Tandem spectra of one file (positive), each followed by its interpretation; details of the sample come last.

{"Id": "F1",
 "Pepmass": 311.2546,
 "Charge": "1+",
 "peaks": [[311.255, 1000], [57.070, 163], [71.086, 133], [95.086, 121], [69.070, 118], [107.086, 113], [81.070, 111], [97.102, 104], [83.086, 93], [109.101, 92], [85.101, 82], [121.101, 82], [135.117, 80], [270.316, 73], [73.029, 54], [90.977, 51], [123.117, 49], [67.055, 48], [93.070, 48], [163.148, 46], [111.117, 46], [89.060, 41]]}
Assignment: Ion formula C19H35O3+; adduct and structure open. Estimated probability 1.00. It comes off at 5.0 min.
Peaks: 57.070 C4H9+ | 67.055 C5H7+ | 69.070 C5H9+ | 71.086 C5H11+ | 73.029 C3H5O2+ | 81.070 C6H9+ | 83.086 C6H11+ | 85.101 C6H13+ | 93.070 C7H9+ | 95.086 C7H11+ | 97.102 C7H13+ | 107.086 C8H11+ | 109.101 C8H13+ | 111.117 C8H15+ | 121.101 C9H13+ | 123.117 C9H15+ | 135.117 C10H15+ | 163.148 C12H19+ | 311.255 precursor

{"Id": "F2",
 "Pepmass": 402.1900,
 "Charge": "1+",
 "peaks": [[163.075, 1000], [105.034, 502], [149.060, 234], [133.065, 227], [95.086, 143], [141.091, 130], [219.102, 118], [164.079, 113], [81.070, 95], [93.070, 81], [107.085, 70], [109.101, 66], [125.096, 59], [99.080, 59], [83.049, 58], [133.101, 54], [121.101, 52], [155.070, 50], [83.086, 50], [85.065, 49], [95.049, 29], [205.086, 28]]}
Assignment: C22H28NO6+; most likely C22H24O6 as [M+NH4]+. No structure assigned. Class: Benzene and substituted derivatives. Estimated probability 0.96. It comes off at 4.1 min.
Peaks: 81.070 C6H9+ | 83.049 C5H7O+ | 83.086 C6H11+ | 85.065 C5H9O+ | 93.070 C7H9+ | 95.086 C7H11+ | 99.080 C6H11O+ | 105.034 C7H5O+ | 107.085 C8H11+ | 109.101 C8H13+ | 121.101 C9H13+ | 125.096 C8H13O+ | 133.065 C9H9O+ | 133.101 C10H13+ | 141.091 C8H13O2+ | 149.060 C9H9O2+ | 155.070 C8H11O3+ | 163.075 C10H11O2+ | 219.102 C13H15O3+

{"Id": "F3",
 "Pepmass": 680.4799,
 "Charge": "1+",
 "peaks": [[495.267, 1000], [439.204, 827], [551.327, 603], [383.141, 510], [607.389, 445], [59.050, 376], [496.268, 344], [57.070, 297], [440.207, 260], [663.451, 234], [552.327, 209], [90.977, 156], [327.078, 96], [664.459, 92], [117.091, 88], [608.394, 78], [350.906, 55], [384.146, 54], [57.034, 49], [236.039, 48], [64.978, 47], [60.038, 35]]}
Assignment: Ion formula C42H67NO4P+; adduct and structure open. Estimated probability 0.94. It comes off at 7.2 min.
Peaks: 57.034 C3H5O+ | 57.070 C4H9+ | 59.050 C3H7O+ | 327.078 C18H16O4P+ | 383.141 C22H24O4P+ | 439.204 C26H32O4P+ | 495.267 C30H40O4P+ | 551.327 C34H48O4P+ | 552.327 C33H47NO4P+ | 607.389 C38H56O4P+ (C4H11N lost) | 663.451 C42H64O4P+ (NH3 lost)

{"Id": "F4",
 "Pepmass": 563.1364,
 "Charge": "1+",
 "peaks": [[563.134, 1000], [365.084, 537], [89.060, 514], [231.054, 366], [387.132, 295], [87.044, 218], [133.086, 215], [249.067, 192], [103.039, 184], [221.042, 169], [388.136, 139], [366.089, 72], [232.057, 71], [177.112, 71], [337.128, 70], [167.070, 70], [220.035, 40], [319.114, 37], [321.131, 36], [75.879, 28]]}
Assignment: C24H28NaO14+; most likely C24H28O14 as [M+Na]+. No structure assigned. Class: Tannins. Estimated probability 0.91. It comes off at 2.0 min.
Peaks: 87.044 C4H7O2+ | 89.060 C4H9O2+ | 103.039 C4H7O3+ | 133.086 C6H13O3+ | 167.070 C9H11O3+ | 177.112 C8H17O4+ | 221.042 C9H10NaO5+ | 319.114 C15H20NaO6+ | 321.131 C15H22NaO6+ | 563.134 precursor
Chance of each structure for C24H28O14 [M+Na]+: COc1cc(C(=O)OCC2OC(Oc3c(OC)cc(C(=O)O)cc3OC)C(O)C(O)C2O)cc(OC)c1O, p=0.50 | COc1cc(C(=O)OCC2OC(OC(=O)c3cc(OC)c(O)c(OC)c3)C(O)C(O)C2O)cc(OC)c1O, p=0.11 | other, p=0.39

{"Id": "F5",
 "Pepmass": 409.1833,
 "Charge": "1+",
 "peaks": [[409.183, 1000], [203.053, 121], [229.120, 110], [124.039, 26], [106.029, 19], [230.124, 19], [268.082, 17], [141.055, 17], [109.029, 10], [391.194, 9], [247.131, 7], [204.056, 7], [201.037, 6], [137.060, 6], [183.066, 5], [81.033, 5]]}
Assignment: C19H30NaO8+; most likely C19H30O8 as [M+Na]+. No structure assigned. Estimated probability 0.97. It comes off at 1.8 min.
Peaks: 81.033 C5H5O+ | 109.029 C6H5O2+ | 137.060 C8H9O2+ | 141.055 C7H9O3+ | 183.066 C9H11O4+ | 201.037 C6H10NaO6+ | 203.053 C6H12NaO6+ | 229.120 C13H18NaO2+ | 247.131 C13H20NaO3+ | 409.183 precursor
Chance of each structure for C19H30O8 [M+Na]+: CC(=O)C=C(O)C1=C(C)CC(OC2OC(CO)C(O)C(O)C2O)CC1(C)C, p=0.06 | Citroside A, CC(=O)C=C=C1C(C)(C)CC(O)CC1(C)OC1OC(CO)C(O)C(O)C1O, p=0.05 | other, p=0.89

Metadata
Source: Homo sapiens
MS platform: Q Exactive
Study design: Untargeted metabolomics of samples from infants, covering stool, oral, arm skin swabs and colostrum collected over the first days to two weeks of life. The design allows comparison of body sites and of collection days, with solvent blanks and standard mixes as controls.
Time: day 7
Method: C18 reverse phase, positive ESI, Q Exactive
Extract: ethanol-water (9:1)
Material: arm skin swab
